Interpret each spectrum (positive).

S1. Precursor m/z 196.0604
122.0595 460 C7H8NO+
123.0439 558 C7H7O2+
137.0476 1712 C7H7NO2+•
139.0630 1072 C7H9NO2+•
140.0705 1764 C7H10NO2+
150.0551 7738 C8H8NO2+
178.0497 9999 C9H8NO3+
196.0605 6454 precursor
Interpretation: C9H10NO4+; most likely C9H9NO4 as [M+H]+. No structure assigned. Confidence 0.95. Observed at 0.1 min.
Ranked candidates for C9H9NO4 [M+H]+: 2-Hydroxy-7-methoxy-2H-1,4-benzoxazin-3(4H)-one, COc1ccc2c(c1)OC(O)C(=O)N2 (0.55) | other (0.45)

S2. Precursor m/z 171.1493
83.0855 1136 C6H11+
89.0710 6967 C3H9N2O+
171.1492 9999 precursor
Interpretation: C9H19N2O+; most likely C9H18N2O as [M+H]+. No structure assigned. Confidence 0.95. Observed at 0.1 min.

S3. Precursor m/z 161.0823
79.0293 1074 C4H3N2+
80.0497 342 C5H6N+
92.0495 865 C6H6N+
93.0448 5112 C5H5N2+
94.0402 412 C4H4N3+
95.0604 1886 C5H7N2+
96.0444 2195
105.0449 339 C6H5N2+
107.0602 509 C6H7N2+
108.0557 482 C5H6N3+
111.0553 689
119.0604 1754 C7H7N2+
120.0557 8344 C6H6N3+
121.0635 2361 C6H7N3+•
134.0714 1532 C7H8N3+
136.0508 373
161.0825 9999 precursor
Interpretation: Composition C8H9N4+; not identified further. Confidence 1.00. Observed at 0.2 min.

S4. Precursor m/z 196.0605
95.0491 446 C6H7O+
122.0600 1092 C7H8NO+
123.0443 584 C7H7O2+
137.0470 1296 C7H7NO2+•
139.0629 423
140.0706 1593 C7H10NO2+
150.0550 7787 C8H8NO2+
178.0499 9999 C9H8NO3+
196.0606 6757 precursor
Interpretation: C9H10NO4+; most likely C9H9NO4 as [M+H]+. No structure assigned. Confidence 0.95. Observed at 0.4 min.
Ranked candidates for C9H9NO4 [M+H]+: 2-Hydroxy-7-methoxy-2H-1,4-benzoxazin-3(4H)-one, COc1ccc2c(c1)OC(O)C(=O)N2 (0.55) | other (0.45)

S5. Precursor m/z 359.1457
81.0336 443 C5H5O+
108.0444 2573 C6H6NO+
136.0395 457 C7H6NO2+
138.0551 539 C7H8NO2+
140.0706 4001 C7H10NO2+
156.0655 497 C7H10NO3+
162.0551 3081 C9H8NO2+
197.0921 1146 C9H13N2O3+
218.0813 726 C12H12NO3+
257.0920 829 C14H13N2O3+
275.1024 9999 C14H15N2O4+
305.1126 1401 C15H17N2O5+
323.1237 2335 C15H19N2O6+
Interpretation: C15H23N2O8+; most likely C15H22N2O8 as [M+H]+. No structure assigned. Confidence 0.96. Observed at 0.5 min.

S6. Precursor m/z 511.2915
84.0809 884 C5H10N+
98.0964 1565 C6H12N+
100.0757 1014 C5H10NO+
112.1121 560 C7H14N+
119.0491 525 C8H7O+
155.1179 1825 C8H15N2O+
169.1336 494 C9H17N2O+
184.0604 480 C8H10NO4+
214.1914 929 C11H24N3O+
229.2024 709 C11H25N4O+
251.0702 2148 C16H11O3+
265.0856 2668 C17H13O3+
322.1434 680 C20H20NO3+
464.2543 436 C27H34N3O4+
475.2699 433 C28H35N4O3+
476.2547 786 C28H34N3O4+
493.2810 9999 C28H37N4O4+
511.2916 3503 precursor
Interpretation: C28H39N4O5+; most likely C28H38N4O5 as [M+H]+. No structure assigned. Confidence 0.96. Observed at 0.5 min.

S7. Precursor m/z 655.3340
84.0808 682 C5H10N+
98.0964 744 C6H12N+
100.0757 305 C5H10NO+
112.1121 1682 C7H14N+
129.1385 1377 C7H17N2+
148.0392 192 C8H6NO2+
155.1179 1401 C8H15N2O+
198.1601 789 C10H20N3O+
212.1757 871 C11H22N3O+
229.2022 567 C11H25N4O+
240.1705 657 C12H22N3O2+
251.0703 695 C16H11O3+
251.1067 226 C17H15O2+
265.0856 708 C17H13O3+
322.1431 228 C20H20NO3+
348.1233 337 C21H18NO4+
464.2547 232 C27H34N3O4+
476.2544 309 C28H34N3O4+
493.2810 442 C28H37N4O4+
626.3076 664 C33H44N3O9+
638.3074 561 C34H44N3O9+
655.3340 9999 precursor
Interpretation: C34H47N4O9+; most likely C34H46N4O9 as [M+H]+. No structure assigned. Confidence 0.95. Observed at 0.5 min.

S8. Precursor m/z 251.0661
86.0237 721 C3H4NO2+
110.0600 469 C6H8NO+
138.0549 720 C7H8NO2+
166.0499 9999 C8H8NO3+
207.0764 1178 C10H11N2O3+
251.0661 9589 precursor
Interpretation: Ion formula probably C11H11N2O5+. Possibly formed in the source. Confidence 0.68. Observed at 0.6 min.

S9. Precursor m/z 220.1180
85.0649 718 C5H9O+
90.0550 9999 C3H8NO2+
95.0491 445 C6H7O+
98.0236 887 C4H4NO2+
103.0753 767 C5H11O2+ (piece *C(O)C(C)(C)CO)
116.0342 1782 C4H6NO3+ (piece *C(=O)NCCC(=O)O)
124.0757 1506 C7H10NO+
142.0863 829 C7H12NO2+
184.0968 2846 C9H14NO3+
202.1075 3925 C9H16NO4+
220.1180 3789 precursor
Interpretation: Neutral formula C9H17NO5 ([M+H]+); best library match pantothenic acid, SMILES CC(C)(CO)C(O)C(=O)NCCC(=O)O. Observed at 0.6 min.

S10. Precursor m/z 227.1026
84.0445 5126 C4H6NO+
116.0706 9999 C5H10NO2+
170.0811 440 C8H12NO3+
181.0972 1658 C9H13N2O2+
209.0922 1001 C10H13N2O3+
227.1028 2744 precursor
Interpretation: Composition C10H15N2O4+; not identified further. Class: Carboxylic acids and derivatives. Confidence 1.00. Observed at 0.6 min.

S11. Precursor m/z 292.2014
112.1121 924 C7H14N+
129.1386 670 C7H17N2+
146.1651 713 C7H20N3+
147.0441 7778 C9H7O2+
204.1020 2099 C12H14NO2+
218.1177 2251 C13H16NO2+
275.1751 2372 C16H23N2O2+
292.2014 9999 precursor
Interpretation: Composition C16H26N3O2+; not identified further. Class: Benzene and substituted derivatives. Confidence 0.97. Observed at 0.6 min.

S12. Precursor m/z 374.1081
110.0601 1614 C6H8NO+
122.0599 503 C7H8NO+
127.0390 765 C6H7O3+
138.0550 4606 C7H8NO2+
166.0500 9999 C8H8NO3+
194.0449 412 C9H8NO4+
Interpretation: Composition C15H20NO10+; not identified further. Confidence 0.99. Observed at 0.6 min.

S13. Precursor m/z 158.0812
112.0757 9999 C6H10NO+
116.0706 3696 C5H10NO2+
140.0706 524 C7H10NO2+
158.0813 1256 precursor
Interpretation: [M+H]+ of C7H11NO3: N-acetylproline, CC(=O)N1CCCC1C(=O)O. Class: Carboxylic acids and derivatives. Confidence 0.92. Observed at 0.7 min.
Ranked candidates for C7H11NO3 [M+H]+: N-acetylproline, CC(=O)N1CCCC1C(=O)O (0.92) | other (0.08)

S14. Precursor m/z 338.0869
95.0493 663 C6H7O+
109.0285 655 C6H5O2+
110.0601 2219
122.0602 494
123.0440 544 C7H7O2+
127.0390 831 C6H7O3+
138.0551 4655
139.0390 447 C7H7O3+
151.0270 574
166.0500 9999 C8H8NO3+
Interpretation: Level 4: C15H16NO8+. Observed at 0.7 min.

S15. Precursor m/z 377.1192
152.0342 4980 C7H6NO3+
180.0291 9999 C8H6NO4+
198.0397 3171 C8H8NO5+
Interpretation: C14H21N2O10+; most likely C14H17NO10 as [M+NH4]+. No structure assigned. Confidence 0.91. Observed at 0.8 min.
Ranked candidates for C14H17NO10 [M+NH4]+: TRIBOA-glucoside, O=C1C(OC2OC(CO)C(O)C(O)C2O)Oc2cc(O)ccc2N1O (0.38) | Triglochinin, N#CC(OC1OC(CO)C(O)C(O)C1O)=C(C=CC(=O)O)CC(=O)O (0.03) | other (0.59)

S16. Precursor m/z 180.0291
81.0337 1767 C5H5O+
96.0444 5971 C5H6NO+
108.0443 378 C6H6NO+
109.0285 325 C6H5O2+
124.0393 793 C6H6NO2+
135.0314 865 C7H5NO2+•
152.0343 3869 C7H6NO3+
180.0292 9999 precursor
Interpretation: Composition C8H6NO4+; not identified further. Confidence 0.99. Observed at 0.8 min.
Ranked candidates for C8H5NO4 [M+H]+: 7-hydroxy-4H-1,4-benzoxazine-2,3-dione, O=c1[nH]c2ccc(O)cc2oc1=O (0.28) | other (0.72)

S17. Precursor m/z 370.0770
95.0128 732 C5H3O2+
110.0601 2588 C6H8NO+
138.0550 9999 C7H8NO2+
166.0500 7895 C8H8NO3+
178.0499 740 C9H8NO3+
352.0668 508 C15H14NO9+
Interpretation: Composition C15H16NO10+; not identified further. Confidence 0.97. Observed at 0.9 min.

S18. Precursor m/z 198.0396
81.0337 1302 C5H5O+
96.0444 2939 C5H6NO+
108.0443 748 C6H6NO+
109.0284 659 C6H5O2+
124.0393 969 C6H6NO2+
152.0343 5966 C7H6NO3+
180.0291 9999 C8H6NO4+
Interpretation: Composition C8H8NO5+; not identified further. Confidence 1.00. Observed at 0.9 min.

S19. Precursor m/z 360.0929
85.0285 449 C4H5O2+
96.0444 637 C5H6NO+
152.0343 5087 C7H6NO3+
180.0292 9999 C8H6NO4+
198.0397 1249 C8H8NO5+
Interpretation: Composition C14H18NO10+; not identified further. Confidence 1.00. Observed at 0.9 min.

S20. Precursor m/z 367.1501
85.0285 911 C4H5O2+
130.0652 2147 C9H8N+
132.0808 1515 C9H10N+
144.0808 3564 C10H10N+
146.0601 4267 C9H8NO+
156.0809 3410 C11H10N+
168.0809 1575 C12H10N+
170.0600 981 C11H8NO+
183.0919 1385 C12H11N2+
188.0707 8905 C11H10NO2+
202.0865 1916 C12H12NO2+
218.0660 1667 C8H12NO6+
229.0972 9999 C13H13N2O2+
230.0811 1230 C13H12NO3+
258.1123 2590 C15H16NO3+
271.1072 969
276.1227 2849 C15H18NO4+
296.0914 801
303.1338 928 C16H19N2O4+
331.1288 2057
332.1127 5595 C17H18NO6+
349.1398 5986
Interpretation: [M+H]+ of C17H22N2O7. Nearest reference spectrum 1-beta-D-Glucopyranosyl-L-tryptophan, NC(Cc1cn(C2OC(CO)C(O)C(O)C2O)c2ccccc12)C(=O)O; the fit is partial, so an isomer is as likely. Observed at 0.9 min.

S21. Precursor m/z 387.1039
95.0127 411 C5H3O2+
110.0601 1777 C6H8NO+
138.0550 9999 C7H8NO2+
166.0500 9125 C8H8NO3+
178.0500 890 C9H8NO3+
352.0667 1131 C15H14NO9+
Interpretation: Ion formula probably C15H19N2O10+. This ion alone may not settle the call. Confidence 0.75. Observed at 0.9 min.

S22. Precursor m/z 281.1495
107.0489 111 C7H7O+
116.0343 111 C4H6NO3+
133.0643 228 C9H9O+
134.0600 759 C8H8NO+
138.0546 279 C7H8NO2+
147.0441 386 C9H7O2+
148.0390 119 C8H6NO2+
148.0757 227 C9H10NO+
161.0598 304 C10H9O2+
164.0706 1431 C9H10NO2+
166.0498 324 C8H8NO3+
176.0706 992 C10H10NO2+
193.0972 2251 C10H13N2O2+
194.0813 888 C10H12NO3+
204.0657 954 C11H10NO3+
220.0840 319 C11H12N2O3+•
221.0928 452 C11H13N2O3+
235.1443 2291 C13H19N2O2+
249.0867 342
281.1490 9999 precursor
Interpretation: Ion formula probably C14H21N2O4+. Confidence 0.65. Observed at 0.9 min.
Ranked candidates for C14H20N2O4 [M+H]+: CC(C)NCC(=O)NC(Cc1ccc(O)cc1)C(=O)O (0.18) | other (0.82)

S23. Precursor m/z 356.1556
81.0337 1804 C5H5O+
85.0286 6596 C4H5O2+
87.0078 2734 C3H3O3+
97.0286 2612 C5H5O2+
99.0443 1136 C5H7O2+
101.0598 1689 C5H9O2+
105.0183 7836 C3H5O4+
109.0286 3020 C6H5O2+
110.0603 1179
127.0391 9999 C6H7O3+
138.0551 2357
145.0497 1693 C6H9O4+
159.0293 765 C6H7O5+
163.0389 433 C9H7O3+
164.0426 449
166.0501 6713 C8H8NO3+
181.0859 979 C10H13O3+
199.0971 829 C10H15O4+
231.0502 2715
285.0967 1470 C13H17O7+
303.1071 3444 C13H19O8+
Interpretation: Composition C13H26NO10+; not identified further. Confidence 1.00. Observed at 1.0 min.

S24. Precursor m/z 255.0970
111.0445 1481 C6H7O2+
122.0238 3816 C6H4NO2+
126.0553 547 C6H8NO2+
136.0398 1437 C7H6NO2+
137.0237 1014 C7H5O3+
150.0550 2262 C8H8NO2+
154.0502 525 C7H8NO3+
161.0713 590 C9H9N2O+
162.0556 1177 C9H8NO2+
176.0712 881 C10H10NO2+
177.0665 1559 C9H9N2O2+
178.0500 910 C9H8NO3+
182.0813 972 C9H12NO3+
192.0658 4367 C10H10NO3+
193.0976 1111 C10H13N2O2+
209.0928 878 C10H13N2O3+
210.0764 1929 C10H12NO4+
220.0612 1706 C11H10NO4+
223.0715 3486 C10H11N2O4+
237.0876 2712 C11H13N2O4+
238.0714 9550 C11H12NO5+
255.0978 9999 precursor
Interpretation: Composition C11H15N2O5+; not identified further. Confidence 1.00. Observed at 1.0 min.

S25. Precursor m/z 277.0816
84.9599 805
85.0285 1828 C4H5O2+
102.0552 1673 C4H8NO2+
128.0707 2405
138.0550 1235 C7H8NO2+
166.0500 9999 C8H8NO3+
172.0965 426
233.0919 737 C12H13N2O3+
253.9969 470
277.0818 8383 precursor
Interpretation: Ion formula probably C13H13N2O5+. This ion alone may not settle the call. Confidence 0.66. Observed at 1.0 min.

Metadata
Species: Zea mays
MS platform: Q-Exactive
Preparation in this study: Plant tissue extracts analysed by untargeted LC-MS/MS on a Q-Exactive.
Material: sprout
Time: time point T4
Treatment: uninoculated control
Data set: Corn Time Laps II
